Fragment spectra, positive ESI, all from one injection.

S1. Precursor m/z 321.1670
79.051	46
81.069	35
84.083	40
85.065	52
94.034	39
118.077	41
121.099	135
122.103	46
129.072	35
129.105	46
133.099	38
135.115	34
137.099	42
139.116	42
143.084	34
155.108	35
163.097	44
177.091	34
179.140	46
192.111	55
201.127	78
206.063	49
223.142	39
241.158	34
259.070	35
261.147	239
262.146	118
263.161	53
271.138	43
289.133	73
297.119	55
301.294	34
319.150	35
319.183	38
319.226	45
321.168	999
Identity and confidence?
Not annotated. Observed at 3.6 min.

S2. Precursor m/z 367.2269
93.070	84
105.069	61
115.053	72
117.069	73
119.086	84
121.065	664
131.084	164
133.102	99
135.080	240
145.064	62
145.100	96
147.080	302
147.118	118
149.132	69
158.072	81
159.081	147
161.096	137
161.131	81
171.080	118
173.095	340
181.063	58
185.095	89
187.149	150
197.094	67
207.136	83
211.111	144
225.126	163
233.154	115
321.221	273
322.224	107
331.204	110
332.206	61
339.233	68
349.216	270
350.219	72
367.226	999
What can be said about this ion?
Ion formula C24H31O3+; adduct and structure open. Observed at 3.5 min.
Annotated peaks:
93.070: C7H9+
105.069: C8H9+
115.053: C9H7+
117.069: C9H9+
119.086: C9H11+
121.065: C8H9O+
131.084: C10H11+
135.080: C9H11O+
145.064: C10H9O+
145.100: C11H13+
147.080: C10H11O+
149.132: C11H17+
158.072: C11H10O+•
159.081: C11H11O+
161.096: C11H13O+
171.080: C12H11O+
173.095: C12H13O+
181.063: C13H9O+
185.095: C13H13O+
207.136: C13H19O2+
211.111: C15H15O+
225.126: C16H17O+
321.221: C23H29O+ (CH2O2 lost)
331.204: C24H27O+ (2 H2O lost)
367.226: precursor

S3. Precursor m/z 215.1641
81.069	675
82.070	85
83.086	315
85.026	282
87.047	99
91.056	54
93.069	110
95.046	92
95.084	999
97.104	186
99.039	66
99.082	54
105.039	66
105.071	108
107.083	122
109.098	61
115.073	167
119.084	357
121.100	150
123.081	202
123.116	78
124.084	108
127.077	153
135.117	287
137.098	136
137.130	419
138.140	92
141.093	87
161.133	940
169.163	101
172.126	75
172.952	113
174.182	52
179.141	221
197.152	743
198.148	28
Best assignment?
Ion formula C12H23O3+; adduct and structure open. Another ion of the same compound would help confirm this. Observed at 4.0 min.
Annotated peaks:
81.069: C6H9+
83.086: C6H11+
93.069: C7H9+
95.084: C7H11+
119.084: C9H11+ (C3H12O3 lost)
121.100: C9H13+ (C3H10O3 lost)
123.116: C9H15+ (C3H8O3 lost)
135.117: C10H15+ (C2H8O3 lost)
179.141: C12H19O+ (2 H2O lost)
197.152: C12H21O2+ (H2O lost)

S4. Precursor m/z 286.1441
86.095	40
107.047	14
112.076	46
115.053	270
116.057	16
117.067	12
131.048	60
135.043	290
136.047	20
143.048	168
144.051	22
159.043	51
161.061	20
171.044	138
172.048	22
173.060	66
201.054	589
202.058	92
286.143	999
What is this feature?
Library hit: Piperine; C17H19NO3; [M+H]+; O=C(C=CC=Cc1ccc2c(c1)OCO2)N1CCCCC1. Observed at 3.8 min.
Annotated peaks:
86.095: C5H12N+
115.053: C9H7+
131.048: C9H7O+
135.043: C8H7O2+
143.048: C10H7O+
159.043: C10H7O2+
171.044: C11H7O2+
201.054: C12H9O3+ (C5H11N lost)
286.143: precursor

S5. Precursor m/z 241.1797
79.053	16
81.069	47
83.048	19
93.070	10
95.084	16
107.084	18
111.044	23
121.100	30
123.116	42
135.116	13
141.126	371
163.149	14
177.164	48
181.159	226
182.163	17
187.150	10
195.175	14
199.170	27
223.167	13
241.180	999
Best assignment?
Ion formula C14H25O3+; adduct and structure open. Observed at 3.7 min.
Annotated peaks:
79.053: C6H7+
81.069: C6H9+
83.048: C5H7O+
95.084: C7H11+
107.084: C8H11+
111.044: C6H7O2+
121.100: C9H13+
123.116: C9H15+
141.126: C9H17O+
177.164: C13H21+ (CH2O2 + H2O lost)
181.159: C12H21O+ (C2H4O2 lost)
241.180: precursor

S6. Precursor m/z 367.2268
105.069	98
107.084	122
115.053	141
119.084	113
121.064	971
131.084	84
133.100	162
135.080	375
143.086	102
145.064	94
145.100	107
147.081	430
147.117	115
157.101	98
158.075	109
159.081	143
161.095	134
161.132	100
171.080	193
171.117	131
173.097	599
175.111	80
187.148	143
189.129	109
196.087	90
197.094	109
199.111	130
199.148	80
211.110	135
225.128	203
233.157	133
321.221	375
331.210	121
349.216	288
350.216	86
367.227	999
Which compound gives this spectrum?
Ion formula C24H31O3+; adduct and structure open. Observed at 3.5 min.
Annotated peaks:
105.069: C8H9+
107.084: C8H11+
115.053: C9H7+
121.064: C8H9O+
131.084: C10H11+
133.100: C10H13+
135.080: C9H11O+
143.086: C11H11+
145.064: C10H9O+
145.100: C11H13+
147.081: C10H11O+
147.117: C11H15+
157.101: C12H13+
161.095: C11H13O+
161.132: C12H17+
171.080: C12H11O+
171.117: C13H15+
175.111: C12H15O+
197.094: C14H13O+
199.111: C14H15O+
199.148: C15H19+
211.110: C15H15O+
321.221: C23H29O+ (CH2O2 lost)
367.227: precursor

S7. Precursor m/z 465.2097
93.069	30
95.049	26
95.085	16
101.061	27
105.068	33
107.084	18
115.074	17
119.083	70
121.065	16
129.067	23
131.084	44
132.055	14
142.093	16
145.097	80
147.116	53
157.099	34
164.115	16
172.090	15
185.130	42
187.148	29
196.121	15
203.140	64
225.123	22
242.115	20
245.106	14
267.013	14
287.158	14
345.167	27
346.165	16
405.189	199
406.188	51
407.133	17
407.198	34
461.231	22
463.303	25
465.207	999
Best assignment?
Ion formula C22H34NaO9+; adduct and structure open. Observed at 3.6 min.
Annotated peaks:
93.069: C7H9+
95.049: C6H7O+
95.085: C7H11+
105.068: C8H9+
121.065: C8H9O+
131.084: C10H11+
147.116: C11H15+
187.148: C14H19+
203.140: C12H20NaO+
405.189: C22H29O7+ (H5NaO2 lost)
465.207: precursor

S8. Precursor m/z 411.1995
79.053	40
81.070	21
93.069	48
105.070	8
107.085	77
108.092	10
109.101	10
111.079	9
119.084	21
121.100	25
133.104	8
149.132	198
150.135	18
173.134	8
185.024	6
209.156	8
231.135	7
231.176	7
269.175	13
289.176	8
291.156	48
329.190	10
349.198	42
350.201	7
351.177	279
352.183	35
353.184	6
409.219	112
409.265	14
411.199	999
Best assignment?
C19H32NaO8+; most likely C19H32O8 as [M+Na]+. No structure assigned. Observed at 4.0 min.
Annotated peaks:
79.053: C6H7+
81.070: C6H9+
93.069: C7H9+
107.085: C8H11+
119.084: C9H11+
121.100: C9H13+
149.132: C11H17+
291.156: C15H24NaO4+
349.198: C18H30NaO5+ (CH2O3 lost)
351.177: C17H28NaO6+ (C2H4O2 lost)
411.199: precursor

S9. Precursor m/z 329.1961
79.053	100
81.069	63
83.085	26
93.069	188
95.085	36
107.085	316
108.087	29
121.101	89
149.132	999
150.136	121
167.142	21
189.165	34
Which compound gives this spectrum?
C17H29O6+; most likely C17H28O6 as [M+H]+. No structure assigned. Likely class: Carboxylic acids and derivatives. Observed at 4.0 min.
Annotated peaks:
79.053: C6H7+
81.069: C6H9+
93.069: C7H9+
107.085: C8H11+
121.101: C9H13+
149.132: C11H17+

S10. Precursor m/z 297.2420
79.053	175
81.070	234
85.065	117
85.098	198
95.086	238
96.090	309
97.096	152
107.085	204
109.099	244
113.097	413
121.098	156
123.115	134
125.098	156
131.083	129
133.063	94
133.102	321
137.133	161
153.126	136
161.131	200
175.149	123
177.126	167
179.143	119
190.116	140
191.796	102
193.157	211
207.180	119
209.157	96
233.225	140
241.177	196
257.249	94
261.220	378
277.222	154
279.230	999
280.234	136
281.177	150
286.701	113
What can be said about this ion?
Ion formula C18H33O3+; adduct and structure open. Observed at 3.7 min.
Annotated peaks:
79.053: C6H7+
81.070: C6H9+
85.065: C5H9O+
95.086: C7H11+
107.085: C8H11+
133.102: C10H13+
137.133: C10H17+
161.131: C12H17+
179.143: C12H19O+
193.157: C13H21O+
233.225: C17H29+ (CH2O2 + H2O lost)
261.220: C18H29O+ (2 H2O lost)
279.230: C18H31O2+ (H2O lost)

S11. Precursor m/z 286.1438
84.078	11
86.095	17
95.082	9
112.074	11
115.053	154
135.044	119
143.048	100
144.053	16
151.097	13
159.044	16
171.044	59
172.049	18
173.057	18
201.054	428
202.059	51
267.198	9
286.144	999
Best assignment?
[M+H]+, C17H19NO3, O=C(C=CC=Cc1ccc2c(c1)OCO2)N1CCCCC1, Piperine [level 2] Stereochemistry is not determined. Observed at 3.9 min.
Annotated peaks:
86.095: C5H12N+
112.074: C6H10NO+
115.053: C9H7+
135.044: C8H7O2+
143.048: C10H7O+
159.044: C10H7O2+
171.044: C11H7O2+
201.054: C12H9O3+ (C5H11N lost)
286.144: precursor

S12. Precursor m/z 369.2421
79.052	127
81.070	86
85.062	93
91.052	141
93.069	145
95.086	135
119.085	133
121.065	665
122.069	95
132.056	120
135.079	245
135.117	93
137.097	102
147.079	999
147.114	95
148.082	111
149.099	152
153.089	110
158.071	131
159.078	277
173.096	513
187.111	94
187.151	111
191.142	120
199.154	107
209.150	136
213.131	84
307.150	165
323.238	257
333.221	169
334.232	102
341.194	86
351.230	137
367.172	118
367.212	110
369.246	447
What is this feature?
Ion formula C24H33O3+; adduct and structure open. Likely class: Steroids and steroid derivatives. Observed at 3.6 min.
Chance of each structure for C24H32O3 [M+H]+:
3-Oxochola-1,4,6-trien-24-oic acid, CC(CCC(=O)O)C1CCC2C3C=CC4=CC(=O)C=CC4(C)C3CCC12C: 10%
C=CCC1CC2=CC(=O)C=CC2(C)C2CCC3(C)C(OC(C)=O)CCC3C12: 4%
CC12C=CC(O)=CC1=CCC1C2CCC2(C)C(C3CCC(=O)OC3)CCC12: 3%
none of these: 83%
Annotated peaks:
81.070: C6H9+
93.069: C7H9+
95.086: C7H11+
119.085: C9H11+
121.065: C8H9O+
132.056: C9H8O+•
135.079: C9H11O+
147.079: C10H11O+
153.089: C9H13O2+
158.071: C11H10O+•
173.096: C12H13O+
187.111: C13H15O+
191.142: C13H19O+
333.221: C24H29O+ (2 H2O lost)
351.230: C24H31O2+ (H2O lost)

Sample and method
Species: Homo sapiens
Instrument: maXis
Sample: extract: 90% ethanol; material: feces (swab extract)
Study: AMG 500 09202016
Keywords: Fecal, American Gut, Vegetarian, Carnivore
